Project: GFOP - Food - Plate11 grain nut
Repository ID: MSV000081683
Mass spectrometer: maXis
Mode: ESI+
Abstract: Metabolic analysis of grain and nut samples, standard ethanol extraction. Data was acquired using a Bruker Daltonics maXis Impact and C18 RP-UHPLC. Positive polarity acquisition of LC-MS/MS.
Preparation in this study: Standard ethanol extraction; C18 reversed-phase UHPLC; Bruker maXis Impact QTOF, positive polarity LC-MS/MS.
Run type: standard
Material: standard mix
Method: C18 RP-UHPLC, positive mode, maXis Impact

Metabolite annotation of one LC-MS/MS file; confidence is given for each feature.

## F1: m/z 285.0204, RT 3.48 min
mz=92.050; relInt=622; ann=C6H6N+ (piece *c1ccc(N)cc1) / mz=108.045; relInt=999; ann=C6H6NO+ / mz=109.048; relInt=44 / mz=110.060; relInt=152; ann=C6H8NO+ / mz=120.057; relInt=41 / mz=130.017; relInt=112; ann=C4H5ClN3+ (piece *Nc1ccc(Cl)nn1) / mz=132.014; relInt=40 / mz=156.011; relInt=929; ann=C6H6NO2S+ (piece *S(=O)(=O)c1ccc(N)cc1) / mz=157.014; relInt=67
-> Sulfachloropyridazine, C10H9ClN4O2S, [M+H]+, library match (level 2). SMILES Nc1ccc(S(=O)(=O)Nc2ccc(Cl)nn2)cc1

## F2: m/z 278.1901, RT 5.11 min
mz=84.082; relInt=54 / mz=91.055; relInt=369; ann=C7H7+ / mz=105.070; relInt=567; ann=C8H9+ / mz=115.054; relInt=106; ann=C9H7+ / mz=117.070; relInt=695; ann=C9H9+ / mz=118.073; relInt=64 / mz=129.070; relInt=258; ann=C10H9+ / mz=141.070; relInt=99; ann=C11H9+ / mz=155.085; relInt=428; ann=C12H11+ / mz=156.089; relInt=49 / mz=178.078; relInt=266; ann=C14H10+• / mz=179.085; relInt=373; ann=C14H11+ loss of C6H13N / mz=180.088; relInt=47 / mz=191.085; relInt=999; ann=C15H11+ loss of C5H13N / mz=192.091; relInt=285 / mz=193.100; relInt=174 / mz=203.085; relInt=259 / mz=204.093; relInt=327; ann=C16H12+• / mz=205.101; relInt=577; ann=C16H13+ loss of C4H11N / mz=206.104; relInt=86 / mz=207.116; relInt=52 / mz=217.101; relInt=96 / mz=218.108; relInt=721; ann=C17H14+• / mz=219.112; relInt=122 / mz=231.117; relInt=50 / mz=233.132; relInt=881; ann=C18H17+ loss of C2H7N / mz=234.135; relInt=152 / mz=278.190; relInt=442; ann=precursor
-> Composition C20H24N+; not identified further.

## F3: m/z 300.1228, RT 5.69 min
mz=184.112; relInt=54; ann=C13H14N+ / mz=212.106; relInt=115 / mz=268.096; relInt=999; ann=C16H14NO3+ loss of CH4O / mz=269.099; relInt=159 / mz=286.108; relInt=113; ann=C16H16NO4+ loss of CH2
-> Likely formula C17H17NO4 ([M+H]+, ion C17H18NO4+).
Structure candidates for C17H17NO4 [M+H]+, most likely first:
- 0.20 COC(=O)c1cc2cc3c4c(c2oc1=O)CCCN4CCC3 (in silico)
- 0.80 something else

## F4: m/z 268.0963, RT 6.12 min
mz=184.112; relInt=705; ann=C13H14N+ loss of C3O3 / mz=185.115; relInt=106 / mz=196.111; relInt=32 / mz=212.106; relInt=556; ann=C14H14NO+ loss of C2O2 / mz=213.110; relInt=75 / mz=268.096; relInt=999; ann=precursor
-> Composition C16H14NO3+; not identified further. Possibly formed in the source.

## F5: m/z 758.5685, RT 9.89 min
mz=184.072; relInt=999; ann=C9H12O4+• / mz=185.077; relInt=59 / mz=337.164; relInt=54 / mz=575.502; relInt=243; ann=C37H67O4+ / mz=576.506; relInt=82 / mz=629.551; relInt=39 / mz=631.577; relInt=45 / mz=755.455; relInt=66 / mz=758.565; relInt=93; ann=precursor
-> Fragments are those of a phosphatidylcholine. Mass fits PC 34:2, C42H80NO8P, as [M+H]+. Only the total of carbons and double bonds is known.

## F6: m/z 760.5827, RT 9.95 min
mz=184.073; relInt=999; ann=C5H15NO4P+ / mz=185.076; relInt=87 / mz=337.166; relInt=41 / mz=339.159; relInt=35 / mz=575.503; relInt=309; ann=C37H67O4+ / mz=576.506; relInt=125 / mz=577.511; relInt=34 / mz=591.530; relInt=63 / mz=757.519; relInt=907 / mz=758.021; relInt=705 / mz=758.520; relInt=265 / mz=759.022; relInt=130
-> Lipid: PC 34:1 (C42H82NO8P, [M+H]+). Only the total of carbons and double bonds is known.

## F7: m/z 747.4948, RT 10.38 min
mz=87.044; relInt=59; ann=C4H7O2+ / mz=148.997; relInt=999; ann=C2H7NaO4P+ / mz=195.003; relInt=278; ann=C3H9NaO6P+ / mz=247.242; relInt=57; ann=C18H31+ / mz=301.214; relInt=79; ann=C18H30NaO2+ / mz=313.272; relInt=73; ann=C19H37O3+ / mz=339.286; relInt=57; ann=C19H40NaO3+ / mz=467.252; relInt=189; ann=C23H41NaO6P+ / mz=489.229; relInt=115 / mz=551.506; relInt=111; ann=C35H67O4+ / mz=552.508; relInt=73 / mz=573.478; relInt=69 / mz=575.500; relInt=445; ann=C35H68NaO4+ / mz=576.524; relInt=187; ann=C39H69NaO+• / mz=577.518; relInt=244 / mz=578.522; relInt=68 / mz=599.505; relInt=191; ann=C39H67O4+ / mz=601.515; relInt=117; ann=C37H70NaO4+ / mz=603.527; relInt=103 / mz=604.540; relInt=69 / mz=621.484; relInt=357 / mz=622.475; relInt=153; ann=C37H67O5P+• / mz=623.505; relInt=200 / mz=624.496; relInt=90 / mz=744.474; relInt=72 / mz=744.839; relInt=100 / mz=745.480; relInt=960 / mz=747.497; relInt=587; ann=precursor
-> CCCCCC=CCC=CCCCCCCCC(=O)OCC(COP(=O)(O)OCC)OC(=O)CCCCCCCC=CCC=CCCCCC or a close isomer (C41H73O8P, [M+Na]+).
Structure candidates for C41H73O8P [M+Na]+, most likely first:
- 0.24 CCCCCC=CCC=CCCCCCCCC(=O)OCC(COP(=O)(O)OCC)OC(=O)CCCCCCCC=CCC=CCCCCC
- 0.21 CCCCCC=CCC=CCC=CCC=CCCCC(=O)OC(COC(=O)CCCCCCCCCCCCCCC)COP(=O)(O)OCC
- 0.05 CCC=CCC=CCC=CCC=CCCC(=O)OC(COC(=O)CCCCCCCCCCCCCCCCCCC)COP(=O)(O)OCC
- 0.03 CCCCC=CCC=CCCCCCCCC(=O)OCC(COP(=O)(O)OCC)OC(=O)CCCCCCCC=CCC=CCCCCCC
- 0.47 something else

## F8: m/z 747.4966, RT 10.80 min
mz=148.998; relInt=999; ann=C2H7NaO4P+ / mz=167.009; relInt=61; ann=C2H9NaO5P+ / mz=183.038; relInt=69 / mz=195.001; relInt=199 / mz=263.240; relInt=65 / mz=443.257; relInt=56; ann=C23H40O6P+ / mz=467.250; relInt=223 / mz=468.254; relInt=72 / mz=489.235; relInt=90 / mz=575.503; relInt=319 / mz=576.491; relInt=75 / mz=577.516; relInt=143; ann=C35H70NaO4+ / mz=599.506; relInt=269; ann=C39H67O4+ / mz=600.498; relInt=101 / mz=601.522; relInt=153; ann=C39H69O4+ / mz=602.522; relInt=67 / mz=619.567; relInt=60 / mz=621.416; relInt=67 / mz=621.485; relInt=623 / mz=622.488; relInt=230 / mz=623.499; relInt=191; ann=C39H68NaO4+ / mz=624.511; relInt=78 / mz=639.498; relInt=74 / mz=744.164; relInt=55 / mz=745.170; relInt=141 / mz=745.477; relInt=636 / mz=745.855; relInt=72 / mz=747.491; relInt=893; ann=precursor
-> Likely formula C41H73O8P ([M+Na]+, ion C41H73NaO8P+). Class: Glycerophospholipids.
Structure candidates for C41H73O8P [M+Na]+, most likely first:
- 0.30 CCCCCC=CCC=CCCCCCCCC(=O)OCC(COP(=O)(O)OCC)OC(=O)CCCCCCCC=CCC=CCCCCC
- 0.07 CCCC=CCC=CCCCCCCCC(=O)OCC(COP(=O)(O)OCC)OC(=O)CCCCCCCCCC=CCC=CCCCCC
- 0.03 CCCCC=CCC=CCCCCCCCC(=O)OCC(COP(=O)(O)OCC)OC(=O)CCCCCCCC=CCC=CCCCCCC
- 0.60 something else

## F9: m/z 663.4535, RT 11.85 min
mz=117.092; relInt=34 / mz=157.103; relInt=51 / mz=351.217; relInt=36 / mz=383.138; relInt=80 / mz=389.248; relInt=36 / mz=409.267; relInt=37 / mz=438.786; relInt=41 / mz=439.204; relInt=395; ann=C26H32O4P+ / mz=440.206; relInt=120 / mz=447.289; relInt=36 / mz=467.309; relInt=39 / mz=495.267; relInt=999; ann=C30H40O4P+ / mz=496.267; relInt=296 / mz=497.262; relInt=47 / mz=505.327; relInt=43 / mz=551.328; relInt=776; ann=C34H48O4P+ / mz=552.331; relInt=350 / mz=553.328; relInt=49 / mz=607.390; relInt=411; ann=C38H56O4P+ loss of C4H8 / mz=608.392; relInt=166 / mz=609.399; relInt=53 / mz=663.456; relInt=133; ann=precursor
-> [M+H]+ of Tris(2,4-di-tert-butylphenyl)phosphate (C42H63O4P); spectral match. CC(C)(C)c1ccc(OP(=O)(Oc2ccc(C(C)(C)C)cc2C(C)(C)C)Oc2ccc(C(C)(C)C)cc2C(C)(C)C)c(C(C)(C)C)c1

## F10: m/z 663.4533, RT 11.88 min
mz=186.123; relInt=165 / mz=371.238; relInt=147 / mz=438.289; relInt=156 / mz=439.201; relInt=244 / mz=494.570; relInt=132 / mz=495.265; relInt=999; ann=C30H40O4P+ / mz=496.274; relInt=481; ann=C30H41O4P+• / mz=545.366; relInt=117 / mz=551.328; relInt=706; ann=C34H48O4P+ / mz=552.331; relInt=426 / mz=607.392; relInt=516; ann=C38H56O4P+ loss of C4H8 / mz=608.398; relInt=320; ann=C38H57O4P+• / mz=661.445; relInt=167 / mz=663.462; relInt=224; ann=precursor
-> Formula C42H63O4P, ion [M+H]+. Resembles Tris(2,4-di-tert-butylphenyl)phosphate (CC(C)(C)c1ccc(OP(=O)(Oc2ccc(C(C)(C)C)cc2C(C)(C)C)Oc2ccc(C(C)(C)C)cc2C(C)(C)C)c(C(C)(C)C)c1) but not peak for peak; possibly an isomer.
